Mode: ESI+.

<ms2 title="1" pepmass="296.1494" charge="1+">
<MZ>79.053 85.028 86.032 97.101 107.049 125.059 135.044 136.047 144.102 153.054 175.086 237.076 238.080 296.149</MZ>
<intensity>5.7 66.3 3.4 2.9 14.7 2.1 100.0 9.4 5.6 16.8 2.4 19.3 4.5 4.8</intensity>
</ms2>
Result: Composition C15H22NO5+; not identified further. Estimated probability 0.99. RT 186 s.
Peak formulas, by exact mass: 79.053 C6H7+; 85.028 C4H5O2+; 107.049 C7H7O+ (C8H15NO4 lost); 135.044 C8H7O2+ (C7H15NO3 lost); 144.102 C7H14NO2+ (C8H8O3 lost); 153.054 C8H9O3+ (C7H13NO2 lost); 237.076 C12H13O5+ (C3H9N lost); 296.149 precursor

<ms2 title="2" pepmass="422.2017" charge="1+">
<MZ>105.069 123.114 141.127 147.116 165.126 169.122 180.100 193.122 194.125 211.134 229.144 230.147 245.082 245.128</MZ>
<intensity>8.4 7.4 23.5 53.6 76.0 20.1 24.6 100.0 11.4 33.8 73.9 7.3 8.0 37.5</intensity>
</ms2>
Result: Composition C18H32NO10+; not identified further. Estimated probability 0.96. RT 209 s.
Peak formulas, by exact mass: 105.069 C8H9+; 141.127 C9H17O+; 147.116 C11H15+; 165.126 C11H17O+; 169.122 C10H17O2+; 193.122 C12H17O2+; 211.134 C15H17N+•; 229.144 C15H19NO+•

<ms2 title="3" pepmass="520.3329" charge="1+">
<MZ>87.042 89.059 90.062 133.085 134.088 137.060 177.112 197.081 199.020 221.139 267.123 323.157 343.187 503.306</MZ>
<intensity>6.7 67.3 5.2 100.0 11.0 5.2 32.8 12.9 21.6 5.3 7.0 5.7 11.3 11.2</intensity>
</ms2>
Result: Tentative: undecaethylene glycol (C22H46O12, [M+NH4]+), OCCOCCOCCOCCOCCOCCOCCOCCOCCOCCOCCO, or a close isomer. Belongs to Organic oxygen compounds / Organooxygen compounds. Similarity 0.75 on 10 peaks. RT 191 s.
Peak formulas, by exact mass: 89.059 C4H9O2+; 133.085 C6H13O3+; 177.112 C8H17O4+; 503.306 C22H47O12+ (NH3 lost)

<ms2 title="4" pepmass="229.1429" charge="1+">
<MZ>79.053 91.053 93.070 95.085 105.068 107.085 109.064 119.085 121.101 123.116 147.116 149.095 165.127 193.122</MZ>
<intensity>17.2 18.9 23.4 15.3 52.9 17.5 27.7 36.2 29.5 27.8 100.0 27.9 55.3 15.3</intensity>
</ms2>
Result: Tentative: FA 12:2;O2 (C12H20O4, [M+H]+). Compound class: fatty acid. Possibly an in-source product of scan 2. RT 208 s.
Peak formulas, by exact mass: 79.053 C6H7+ (C6H14O4 lost); 91.053 C7H7+ (C5H14O4 lost); 93.070 C7H9+ (C5H12O4 lost); 95.085 C7H11+ (C5H10O4 lost); 105.068 C8H9+ (C4H12O4 lost); 107.085 C8H11+ (C4H10O4 lost); 109.064 C7H9O+ (C5H12O3 lost); 119.085 C9H11+ (C3H10O4 lost); 121.101 C9H13+ (C3H8O4 lost); 123.116 C9H15+ (C3H6O4 lost); 147.116 C11H15+ (CH6O4 lost); 165.127 C11H17O+ (CH2O2 + H2O lost); 193.122 C12H17O2+ (2 H2O lost)

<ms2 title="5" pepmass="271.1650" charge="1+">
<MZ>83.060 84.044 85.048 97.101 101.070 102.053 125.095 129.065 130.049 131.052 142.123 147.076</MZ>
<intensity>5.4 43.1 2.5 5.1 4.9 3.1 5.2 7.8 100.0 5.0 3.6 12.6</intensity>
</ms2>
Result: C13H23N2O4+; most likely C13H22N2O4 as [M+H]+. No structure assigned. Likely class: Carboxylic acids and derivatives. Estimated probability 0.94. RT 205 s.
Peak formulas, by exact mass: 83.060 C4H7N2+ (C9H16O4 lost); 84.044 C4H6NO+ (C9H17NO3 lost); 97.101 C7H13+ (C6H10N2O4 lost); 101.070 C4H9N2O+ (C9H14O3 lost); 125.095 C8H13O+ (C5H10N2O3 lost); 129.065 C5H9N2O2+ (C8H14O2 lost); 130.049 C5H8NO3+ (C8H15NO lost); 147.076 C5H11N2O3+ (C8H12O lost)

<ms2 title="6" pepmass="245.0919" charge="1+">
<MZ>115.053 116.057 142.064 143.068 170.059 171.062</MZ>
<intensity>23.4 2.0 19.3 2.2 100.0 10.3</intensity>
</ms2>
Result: C13H13N2O3+; most likely C13H12N2O3 as [M+H]+. No structure assigned. Likely class: Carboxylic acids and derivatives. Estimated probability 1.00. RT 200 s.
Peak formulas, by exact mass: 115.053 C9H7+ (C4H6N2O3 lost); 142.064 C10H8N+ (C3H5NO3 lost); 170.059 C11H8NO+ (C2H5NO2 lost)
Candidates for C13H12N2O3 [M+H]+, with the chance of each: 0.30 Indolyl-3-acryloylglycine, O=C(O)CNC(=O)C=Cc1c[nH]c2ccccc12; 0.18 2-[3-(1H-indol-2-yl)prop-2-enoylamino]acetic acid, O=C(O)CNC(=O)C=Cc1cc2ccccc2[nH]1; 0.52 not listed

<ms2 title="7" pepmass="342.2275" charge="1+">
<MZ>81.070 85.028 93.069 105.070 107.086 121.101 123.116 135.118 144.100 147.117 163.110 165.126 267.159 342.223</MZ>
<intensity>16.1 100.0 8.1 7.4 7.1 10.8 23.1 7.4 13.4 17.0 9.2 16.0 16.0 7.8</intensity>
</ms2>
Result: Lipid: CAR 11:2;O (C18H31NO5, [M+H]+). RT 206 s.
Peak formulas, by exact mass: 81.070 C6H9+; 85.028 C4H5O2+; 93.069 C7H9+; 105.070 C8H9+; 107.086 C8H11+; 121.101 C9H13+; 123.116 C9H15+; 144.100 C7H14NO2+ (C11H18O3 lost); 147.117 C11H15+ (C7H17NO5 lost); 163.110 C11H15O+ (C7H17NO4 lost); 165.126 C11H17O+ (C7H15NO4 lost); 267.159 C15H23O4+ (C3H9NO lost); 342.223 precursor

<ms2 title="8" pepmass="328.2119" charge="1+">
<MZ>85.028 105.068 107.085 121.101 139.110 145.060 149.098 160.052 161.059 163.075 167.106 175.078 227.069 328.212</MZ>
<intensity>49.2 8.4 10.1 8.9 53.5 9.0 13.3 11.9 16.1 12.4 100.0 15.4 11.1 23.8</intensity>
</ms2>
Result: acylcarnitine; CAR 10:2;O; C17H29NO5; [M+H]+. RT 196 s.
Peak formulas, by exact mass: 85.028 C4H5O2+; 105.068 C8H9+; 107.085 C8H11+; 121.101 C9H13+; 160.052 C10H8O2+•; 161.059 C10H9O2+ (C7H21NO3 lost); 163.075 C10H11O2+ (C7H19NO3 lost); 167.106 C10H15O2+ (C7H15NO3 lost); 328.212 precursor

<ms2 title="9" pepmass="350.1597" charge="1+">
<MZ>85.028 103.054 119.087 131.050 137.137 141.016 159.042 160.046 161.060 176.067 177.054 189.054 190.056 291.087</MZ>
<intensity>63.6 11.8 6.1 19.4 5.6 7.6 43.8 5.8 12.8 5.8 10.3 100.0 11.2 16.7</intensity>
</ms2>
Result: Composition C18H24NO6+; not identified further. Estimated probability 0.92. RT 215 s.
Peak formulas, by exact mass: 85.028 C4H5O2+; 103.054 C8H7+; 131.050 C9H7O+; 141.016 C6H5O4+; 159.042 C10H7O2+ (C8H17NO4 lost); 161.060 C10H9O2+ (C8H15NO4 lost); 177.054 C10H9O3+ (C8H15NO3 lost); 189.054 C11H9O3+ (C7H15NO3 lost)

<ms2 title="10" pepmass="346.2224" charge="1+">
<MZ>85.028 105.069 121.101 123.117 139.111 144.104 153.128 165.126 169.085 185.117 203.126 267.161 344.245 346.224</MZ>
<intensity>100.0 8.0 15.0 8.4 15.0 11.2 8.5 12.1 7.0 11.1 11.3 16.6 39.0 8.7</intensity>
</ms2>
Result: Composition C17H32NO6+; not identified further. Estimated probability 0.99. RT 206 s.
Peak formulas, by exact mass: 85.028 C4H5O2+; 105.069 C8H9+; 121.101 C9H13+; 123.117 C9H15+; 139.111 C9H15O+; 153.128 C10H17O+ (C7H15NO5 lost); 165.126 C11H17O+ (C6H15NO5 lost); 169.085 C9H13O3+ (C8H19NO3 lost); 185.117 C10H17O3+ (C7H15NO3 lost); 203.126 C10H19O4+ (C7H13NO2 lost); 346.224 precursor

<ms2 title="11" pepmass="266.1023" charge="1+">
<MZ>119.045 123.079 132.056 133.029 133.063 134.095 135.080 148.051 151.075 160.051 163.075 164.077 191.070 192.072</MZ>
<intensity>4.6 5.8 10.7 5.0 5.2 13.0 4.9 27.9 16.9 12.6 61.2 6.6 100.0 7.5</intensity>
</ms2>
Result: C13H16NO5+; most likely C13H15NO5 as [M+H]+. No structure assigned. Estimated probability 0.95. RT 196 s.
Peak formulas, by exact mass: 123.079 C8H11O+ (C5H5NO4 lost); 132.056 C9H8O+•; 133.063 C9H9O+ (C4H7NO4 lost); 134.095 C9H12N+ (C4H4O5 lost); 135.080 C9H11O+ (C4H5NO4 lost); 148.051 C9H8O2+•; 151.075 C9H11O2+ (C4H5NO3 lost); 160.051 C10H8O2+•; 163.075 C10H11O2+ (C3H5NO3 lost); 191.070 C11H11O3+ (C2H5NO2 lost)
Candidates for C13H15NO5 [M+H]+, with the chance of each: 0.14 COc1ccc(C=CC(=O)NCC(=O)O)cc1OC (in silico); 0.86 not listed

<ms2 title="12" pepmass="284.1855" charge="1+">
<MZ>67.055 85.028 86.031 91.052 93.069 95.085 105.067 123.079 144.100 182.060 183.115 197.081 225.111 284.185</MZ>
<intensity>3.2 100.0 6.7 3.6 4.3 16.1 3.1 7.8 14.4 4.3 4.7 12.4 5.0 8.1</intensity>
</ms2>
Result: Level 3: CAR 8:2 | C15H25NO4 | [M+H]+. RT 190 s.
Peak formulas, by exact mass: 85.028 C4H5O2+ (C11H21NO2 lost); 93.069 C7H9+ (C8H17NO4 lost); 95.085 C7H11+ (C8H15NO4 lost); 123.079 C8H11O+ (C7H15NO3 lost); 183.115 C14H15+ (CH11NO4 lost); 197.081 C10H13O4+ (C5H13N lost); 225.111 C12H17O4+ (C3H9N lost); 284.185 precursor

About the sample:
Organism: Homo sapiens
Acquired on: maXis
Treatment: shipping simulation
Material: urine
Title: Urine Storage Study 5.16.22
